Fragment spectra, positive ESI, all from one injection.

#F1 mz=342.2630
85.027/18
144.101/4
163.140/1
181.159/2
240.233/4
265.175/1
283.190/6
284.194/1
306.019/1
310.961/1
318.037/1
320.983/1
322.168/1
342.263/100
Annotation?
[M+H]+ of CAR 12:1, C19H35NO4 (rule-based lipid annotation). Double-bond position and branching are not determined. Retention time: 6.7 min.
Peaks:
m/z 85.027 C4H5O2+
m/z 144.101 C7H14NO2+
m/z 181.159 C12H21O+
m/z 283.190 C16H27O4+ (loss of C3H9N)
m/z 342.263 C19H36NO4+ (precursor)

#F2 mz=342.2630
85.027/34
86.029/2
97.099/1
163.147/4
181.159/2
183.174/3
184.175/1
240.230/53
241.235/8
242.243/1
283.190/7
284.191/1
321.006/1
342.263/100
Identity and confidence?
The ion is C19H36NO4+. Likely class: Fatty Acyls. Confidence 1.00. Retention time: 6.8 min.
Peaks:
m/z 85.027 C4H5O2+
m/z 163.147 C12H19+
m/z 183.174 C12H23O+
m/z 240.230 C15H30NO+
m/z 283.190 C16H27O4+ (loss of C3H9N)
m/z 342.263 C19H36NO4+ (precursor)

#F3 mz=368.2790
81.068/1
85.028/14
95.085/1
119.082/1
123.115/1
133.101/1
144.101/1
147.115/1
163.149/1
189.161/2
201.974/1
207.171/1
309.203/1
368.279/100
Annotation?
Fragments are those of a acylcarnitine. Mass fits CAR 14:2, C21H37NO4, as [M+H]+. Retention time: 7.1 min.
Peaks:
m/z 81.068 C6H9+
m/z 85.028 C4H5O2+
m/z 95.085 C7H11+
m/z 123.115 C9H15+
m/z 133.101 C10H13+
m/z 144.101 C7H14NO2+
m/z 147.115 C11H15+
m/z 189.161 C14H21+
m/z 207.171 C14H23O+
m/z 309.203 C18H29O4+ (loss of C3H9N)
m/z 368.279 C21H38NO4+ (precursor)

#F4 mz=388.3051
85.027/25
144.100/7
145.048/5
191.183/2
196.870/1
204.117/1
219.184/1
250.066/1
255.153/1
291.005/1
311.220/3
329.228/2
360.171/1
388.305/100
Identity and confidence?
[M+H]+ of CAR 14:0;O, C21H41NO5 (rule-based lipid annotation). The places of the oxygens and of any double bond are not determined. Retention time: 7.1 min.
Peaks:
m/z 85.027 C4H5O2+
m/z 144.100 C7H14NO2+
m/z 145.048 C6H9O4+
m/z 311.220 C18H31O4+ (loss of C3H11NO)
m/z 329.228 C18H33O5+ (loss of C3H9N)
m/z 388.305 C21H42NO5+ (precursor)

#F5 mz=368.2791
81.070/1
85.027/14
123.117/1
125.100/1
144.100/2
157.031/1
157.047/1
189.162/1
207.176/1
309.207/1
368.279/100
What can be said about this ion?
[M+H]+ of CAR 14:2, C21H37NO4 (rule-based lipid annotation). Retention time: 7.2 min.
Peaks:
m/z 81.070 C6H9+
m/z 85.027 C4H5O2+
m/z 123.117 C9H15+
m/z 144.100 C7H14NO2+
m/z 189.162 C14H21+
m/z 368.279 C21H38NO4+ (precursor)

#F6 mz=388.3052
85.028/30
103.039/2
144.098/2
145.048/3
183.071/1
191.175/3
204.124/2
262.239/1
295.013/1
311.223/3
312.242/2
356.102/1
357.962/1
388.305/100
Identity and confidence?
The ion is C21H42NO5+. Likely class: Fatty Acyls. Confidence 0.92. Retention time: 7.2 min.
Peaks:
m/z 85.028 C4H5O2+
m/z 103.039 C4H7O3+
m/z 145.048 C6H9O4+
m/z 388.305 C21H42NO5+ (precursor)

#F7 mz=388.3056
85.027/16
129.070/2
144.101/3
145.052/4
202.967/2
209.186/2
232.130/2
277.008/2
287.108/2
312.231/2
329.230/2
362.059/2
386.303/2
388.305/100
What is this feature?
Level 3: CAR 14:0;O | C21H41NO5 | [M+H]+. The places of the oxygens and of any double bond are not determined. Retention time: 7.2 min.
Peaks:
m/z 85.027 C4H5O2+
m/z 129.070 C10H9+
m/z 144.101 C7H14NO2+
m/z 329.230 C18H33O5+ (loss of C3H9N)
m/z 388.305 C21H42NO5+ (precursor)

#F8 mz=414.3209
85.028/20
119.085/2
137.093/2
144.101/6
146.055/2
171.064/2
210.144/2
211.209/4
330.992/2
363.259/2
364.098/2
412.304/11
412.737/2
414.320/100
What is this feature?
Level 3: CAR 16:1;O | C23H43NO5 | [M+H]+. Retention time: 7.4 min.
Peaks:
m/z 85.028 C4H5O2+
m/z 119.085 C9H11+
m/z 144.101 C7H14NO2+
m/z 171.064 C8H11O4+
m/z 414.320 C23H44NO5+ (precursor)

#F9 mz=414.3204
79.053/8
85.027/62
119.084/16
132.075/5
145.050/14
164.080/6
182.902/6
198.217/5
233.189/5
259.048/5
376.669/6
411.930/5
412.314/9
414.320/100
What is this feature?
Lipid: CAR 16:1;O (C23H43NO5, [M+H]+). Retention time: 7.4 min.
Peaks:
m/z 79.053 C6H7+
m/z 85.027 C4H5O2+
m/z 119.084 C9H11+
m/z 145.050 C6H9O4+
m/z 414.320 C23H44NO5+ (precursor)

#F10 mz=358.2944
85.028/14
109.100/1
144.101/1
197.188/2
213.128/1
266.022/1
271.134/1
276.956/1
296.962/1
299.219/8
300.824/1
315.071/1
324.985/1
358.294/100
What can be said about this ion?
acylcarnitine; CAR 13:0; C20H39NO4; [M+H]+. Retention time: 7.5 min.
Peaks:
m/z 85.028 C4H5O2+
m/z 109.100 C8H13+
m/z 144.101 C7H14NO2+
m/z 197.188 C13H25O+
m/z 299.219 C17H31O4+ (loss of C3H9N)
m/z 358.294 C20H40NO4+ (precursor)

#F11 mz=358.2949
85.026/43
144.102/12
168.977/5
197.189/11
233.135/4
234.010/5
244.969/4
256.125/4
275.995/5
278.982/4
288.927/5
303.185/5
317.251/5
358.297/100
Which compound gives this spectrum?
acylcarnitine; CAR 13:0; C20H39NO4; [M+H]+. Retention time: 7.5 min.
Peaks:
m/z 197.189 C13H25O+
m/z 358.297 C20H40NO4+ (precursor)

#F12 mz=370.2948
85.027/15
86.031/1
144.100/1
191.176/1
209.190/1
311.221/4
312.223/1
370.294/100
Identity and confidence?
CAR 14:1, C21H39NO4, [M+H]+; acylcarnitine by its class-specific fragments. Retention time: 7.5 min.
Peaks:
m/z 85.027 C4H5O2+
m/z 144.100 C7H14NO2+
m/z 209.190 C14H25O+
m/z 311.221 C18H31O4+ (loss of C3H9N)
m/z 370.294 C21H40NO4+ (precursor)

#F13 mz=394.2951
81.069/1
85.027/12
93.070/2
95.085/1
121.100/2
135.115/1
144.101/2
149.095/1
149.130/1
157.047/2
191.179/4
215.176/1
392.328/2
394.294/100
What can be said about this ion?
The ion is C23H40NO4+. Confidence 1.00. Retention time: 7.5 min.
Peaks:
m/z 81.069 C6H9+
m/z 85.027 C4H5O2+
m/z 93.070 C7H9+
m/z 95.085 C7H11+
m/z 121.100 C9H13+
m/z 135.115 C10H15+
m/z 144.101 C7H14NO2+
m/z 149.095 C10H13O+
m/z 157.047 C7H9O4+
m/z 191.179 C14H23+
m/z 215.176 C16H23+
m/z 394.294 C23H40NO4+ (precursor)

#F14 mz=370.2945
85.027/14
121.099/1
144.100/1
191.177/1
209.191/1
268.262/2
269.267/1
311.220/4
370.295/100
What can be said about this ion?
acylcarnitine; CAR 14:1; C21H39NO4; [M+H]+. Retention time: 7.6 min.
Peaks:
m/z 85.027 C4H5O2+
m/z 121.099 C9H13+
m/z 144.100 C7H14NO2+
m/z 191.177 C14H23+
m/z 268.262 C17H34NO+
m/z 311.220 C18H31O4+ (loss of C3H9N)
m/z 370.295 C21H40NO4+ (precursor)

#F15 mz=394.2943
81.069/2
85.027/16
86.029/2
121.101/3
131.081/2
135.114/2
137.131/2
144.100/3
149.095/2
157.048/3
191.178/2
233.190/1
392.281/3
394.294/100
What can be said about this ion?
The ion is C23H40NO4+. Confidence 1.00. Retention time: 7.6 min.
Peaks:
m/z 81.069 C6H9+
m/z 85.027 C4H5O2+
m/z 121.101 C9H13+
m/z 137.131 C10H17+
m/z 144.100 C7H14NO2+
m/z 149.095 C10H13O+
m/z 157.048 C7H9O4+
m/z 191.178 C14H23+
m/z 233.190 C16H25O+
m/z 394.294 C23H40NO4+ (precursor)

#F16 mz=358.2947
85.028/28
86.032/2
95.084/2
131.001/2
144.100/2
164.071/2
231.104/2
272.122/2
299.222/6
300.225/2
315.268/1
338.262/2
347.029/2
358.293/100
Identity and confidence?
Lipid: CAR 13:0 (C20H39NO4, [M+H]+). Retention time: 7.6 min.
Peaks:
m/z 85.028 C4H5O2+
m/z 95.084 C7H11+
m/z 144.100 C7H14NO2+
m/z 299.222 C17H31O4+ (loss of C3H9N)
m/z 358.293 C20H40NO4+ (precursor)

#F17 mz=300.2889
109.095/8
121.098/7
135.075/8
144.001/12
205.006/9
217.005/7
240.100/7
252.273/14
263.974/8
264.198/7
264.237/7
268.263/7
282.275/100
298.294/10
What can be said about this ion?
The ion is C18H38NO2+. Confidence 1.00. Retention time: 7.7 min.
Ranked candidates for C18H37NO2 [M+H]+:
3-dehydro-sphinganine, CCCCCCCCCCCCCCCC(=O)C(N)CO (18%)
other (82%)
Peaks:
m/z 268.263 C17H34NO+ (loss of CH4O)
m/z 282.275 C18H36NO+ (loss of H2O)

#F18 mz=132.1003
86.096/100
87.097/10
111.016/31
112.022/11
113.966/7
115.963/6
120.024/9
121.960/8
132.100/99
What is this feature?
Likely formula C6H13NO2 ([M+H]+, ion C6H14NO2+). Likely class: Carboxylic acids and derivatives. Confidence 0.99. Retention time: 7.8 min.
Ranked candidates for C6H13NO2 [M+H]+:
Leucine, CC(C)CC(N)C(=O)O (50%)
Isoleucine, CCC(C)C(N)C(=O)O (10%)
other (40%)
Peaks:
m/z 86.096 C5H12N+ (loss of CH2O2)
m/z 132.100 C6H14NO2+ (precursor)

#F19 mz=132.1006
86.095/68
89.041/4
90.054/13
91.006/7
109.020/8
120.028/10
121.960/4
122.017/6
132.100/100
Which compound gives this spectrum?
Likely formula C6H13NO2 ([M+H]+, ion C6H14NO2+). Confidence 0.94. Retention time: 7.8 min.
Ranked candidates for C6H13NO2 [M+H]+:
Isoleucine, CCC(C)C(N)C(=O)O (19%)
Leucine, CC(C)CC(N)C(=O)O (5%)
other (76%)
Peaks:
m/z 86.095 C5H12N+ (loss of CH2O2)
m/z 90.054 C3H8NO2+ (loss of C3H6)
m/z 132.100 C6H14NO2+ (precursor)

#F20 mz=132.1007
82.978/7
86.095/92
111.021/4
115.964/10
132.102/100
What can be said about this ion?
Likely formula C6H13NO2 ([M+H]+, ion C6H14NO2+). Likely class: Carboxylic acids and derivatives. Confidence 0.98. Retention time: 7.8 min.
Ranked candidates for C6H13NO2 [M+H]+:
Leucine, CC(C)CC(N)C(=O)O (31%)
Isoleucine, CCC(C)C(N)C(=O)O (6%)
other (63%)
Peaks:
m/z 86.095 C5H12N+ (loss of CH2O2)
m/z 132.102 C6H14NO2+ (precursor)

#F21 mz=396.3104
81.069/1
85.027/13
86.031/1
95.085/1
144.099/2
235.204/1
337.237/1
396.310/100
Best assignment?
[M+H]+ of CAR 16:2, C23H41NO4 (rule-based lipid annotation). Retention time: 7.8 min.
Peaks:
m/z 85.027 C4H5O2+
m/z 95.085 C7H11+
m/z 235.204 C16H27O+
m/z 337.237 C20H33O4+ (loss of C3H9N)
m/z 396.310 C23H42NO4+ (precursor)

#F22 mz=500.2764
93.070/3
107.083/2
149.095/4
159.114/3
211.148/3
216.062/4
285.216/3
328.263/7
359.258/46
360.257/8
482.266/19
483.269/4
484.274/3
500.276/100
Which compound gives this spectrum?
lysophosphatidylethanolamine; LPE 20:5; C25H42NO7P; [M+H]+. The chain is known only by its carbons and double bonds. Retention time: 7.8 min.
Peaks:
m/z 93.070 C7H9+
m/z 149.095 C10H13O+
m/z 211.148 C16H19+
m/z 216.062 C5H15NO6P+
m/z 328.263 C22H34NO+
m/z 482.266 C25H41NO6P+ (loss of H2O)
m/z 500.276 C25H43NO7P+ (precursor)

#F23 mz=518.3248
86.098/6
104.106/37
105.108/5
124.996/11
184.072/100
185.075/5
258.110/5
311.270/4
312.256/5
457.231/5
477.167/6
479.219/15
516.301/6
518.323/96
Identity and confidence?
Fragments are those of a lysophosphatidylcholine. Mass fits LPC 18:3, C26H48NO7P, as [M+H]+. The chain is known only by its carbons and double bonds. Retention time: 7.8 min.
Peaks:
m/z 104.106 C5H14NO+
m/z 184.072 C5H15NO4P+
m/z 311.270 C23H35+
m/z 518.323 C26H49NO7P+ (precursor)

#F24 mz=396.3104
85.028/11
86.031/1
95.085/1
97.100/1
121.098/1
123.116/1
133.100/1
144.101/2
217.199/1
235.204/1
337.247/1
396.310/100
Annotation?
The ion is C23H42NO4+. Likely class: Fatty Acyls. Confidence 1.00. Retention time: 7.8 min.
Peaks:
m/z 85.028 C4H5O2+
m/z 95.085 C7H11+
m/z 97.100 C7H13+
m/z 123.116 C9H15+
m/z 133.100 C10H13+
m/z 144.101 C7H14NO2+
m/z 235.204 C16H27O+
m/z 396.310 C23H42NO4+ (precursor)

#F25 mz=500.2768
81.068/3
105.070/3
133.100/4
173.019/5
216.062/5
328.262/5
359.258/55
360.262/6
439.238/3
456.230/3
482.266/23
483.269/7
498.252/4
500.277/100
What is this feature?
Lipid: LPE 20:5 (C25H42NO7P, [M+H]+). Double-bond position and branching are not determined. Retention time: 7.8 min.
Peaks:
m/z 81.068 C6H9+
m/z 105.070 C8H9+
m/z 133.100 C10H13+
m/z 173.019 C3H10O6P+
m/z 328.262 C22H34NO+
m/z 359.258 C23H35O3+
m/z 482.266 C25H41NO6P+ (loss of H2O)
m/z 500.277 C25H43NO7P+ (precursor)

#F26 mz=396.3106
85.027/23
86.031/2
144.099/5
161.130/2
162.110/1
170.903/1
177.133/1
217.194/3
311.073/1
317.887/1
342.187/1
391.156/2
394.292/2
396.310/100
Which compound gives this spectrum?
The ion is C23H42NO4+. Likely class: Fatty Acyls. Confidence 0.98. Retention time: 7.8 min.
Peaks:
m/z 85.027 C4H5O2+
m/z 217.194 C16H25+
m/z 396.310 C23H42NO4+ (precursor)

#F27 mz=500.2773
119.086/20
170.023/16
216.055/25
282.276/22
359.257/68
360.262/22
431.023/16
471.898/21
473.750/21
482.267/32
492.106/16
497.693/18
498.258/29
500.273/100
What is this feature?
Level 3: LPE 20:5 | C25H42NO7P | [M+H]+. Retention time: 7.8 min.
Peaks:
m/z 119.086 C9H11+
m/z 282.276 C18H36NO+
m/z 359.257 C23H35O3+
m/z 482.267 C25H41NO6P+ (loss of H2O)
m/z 500.273 C25H43NO7P+ (precursor)

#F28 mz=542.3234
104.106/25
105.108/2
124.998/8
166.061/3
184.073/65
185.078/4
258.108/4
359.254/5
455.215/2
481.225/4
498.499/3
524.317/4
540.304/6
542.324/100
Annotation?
LPC 20:5, C28H48NO7P, [M+H]+; lysophosphatidylcholine by its class-specific fragments. The chain is known only by its carbons and double bonds. Retention time: 7.9 min.
Peaks:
m/z 104.106 C5H14NO+
m/z 124.998 C2H6O4P+
m/z 166.061 C5H13NO3P+
m/z 258.108 C8H21NO6P+
m/z 359.254 C23H35O3+
m/z 542.324 C28H49NO7P+ (precursor)

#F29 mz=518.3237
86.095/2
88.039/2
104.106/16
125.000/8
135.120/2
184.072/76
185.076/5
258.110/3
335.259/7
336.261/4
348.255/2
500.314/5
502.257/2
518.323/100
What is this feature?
LPC 18:3, C26H48NO7P, [M+H]+; lysophosphatidylcholine by its class-specific fragments. Double-bond position and branching are not determined. Retention time: 7.9 min.
Peaks:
m/z 104.106 C5H14NO+
m/z 125.000 C2H6O4P+
m/z 184.072 C5H15NO4P+
m/z 336.261 C17H39NO3P+
m/z 500.314 C26H47NO6P+ (loss of H2O)
m/z 518.323 C26H49NO7P+ (precursor)

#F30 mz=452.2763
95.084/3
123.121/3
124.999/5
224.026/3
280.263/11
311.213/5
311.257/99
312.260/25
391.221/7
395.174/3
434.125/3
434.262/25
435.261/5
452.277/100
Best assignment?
[M+H]+ of LPE 16:1, C21H42NO7P (rule-based lipid annotation). Retention time: 7.9 min.
Peaks:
m/z 280.263 C18H34NO+
m/z 311.257 C19H35O3+
m/z 391.221 C19H36O6P+ (loss of C2H7NO)
m/z 434.262 C21H41NO6P+ (loss of H2O)
m/z 452.277 C21H43NO7P+ (precursor)

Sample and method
Source: Mus musculus
Mass spectrometer: Bruker impact HD (Q-TOF)
This injection: time: embryonic day 15.5
Study: Maternal and fetal metabolites during MIA (mosue) E15.5
